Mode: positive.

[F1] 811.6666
184.0748 100
437.1931 26
438.1952 25
185.0756 23
204.0886 14 C11H12N2O2+•
543.1006 14
629.5462 13
491.8578 12
678.1759 12
666.1452 12
120.0779 12
124.9980 12 C4HN2O3+
343.1895 11
399.0388 11
399.1540 11
366.1470 11
695.3760 11
397.2261 10
-> Level 3: SM 42:3;O2 | C47H91N2O6P | [M+H]+. Sum composition; the individual chains are not resolved. Elutes at 6.5 min.

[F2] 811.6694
184.0730 100
437.1901 21
394.2124 12 C21H33NO4P+
138.0601 8
478.7560 8
395.2838 8
120.0810 8 C8H10N+
186.0930 7
268.2632 7 C17H34NO+
535.1394 7
207.1104 7
213.1617 6
274.0803 6
393.1169 6
174.0793 6
304.1255 6
337.1029 6
393.2469 6
-> [M+H]+ of SM 42:3;O2, C47H91N2O6P (rule-based lipid annotation). Elutes at 6.5 min.

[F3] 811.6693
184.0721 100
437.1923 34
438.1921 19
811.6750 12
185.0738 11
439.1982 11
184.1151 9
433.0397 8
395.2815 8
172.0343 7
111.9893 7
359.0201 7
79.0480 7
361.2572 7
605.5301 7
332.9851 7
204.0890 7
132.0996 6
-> [M+H]+ of SM 42:3;O2, C47H91N2O6P (rule-based lipid annotation). Only the total of carbons and double bonds is known. Elutes at 6.7 min.

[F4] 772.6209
184.0730 100
185.0754 19
769.5851 11
731.4977 10
447.3279 9
627.5386 7 C41H71O4+
226.9508 7
463.2378 7
710.5182 7
385.2693 7 C18H42O6P+
164.0081 6
315.9629 6
125.0003 6 C2H6O4P+
769.2853 6
71.9946 5
371.1589 5
768.4916 5
109.0842 5
-> ether phosphatidylcholine; PC O-36:2; C44H86NO7P; [M+H]+. Only the total of carbons and double bonds is known. Elutes at 12.7 min.

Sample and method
Sample origin: Homo sapiens
Mass spectrometer: maXis
Method: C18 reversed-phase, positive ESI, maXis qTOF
Material: mouth rinse
Title: Cross Sectional CF Sputum Samples
Accession: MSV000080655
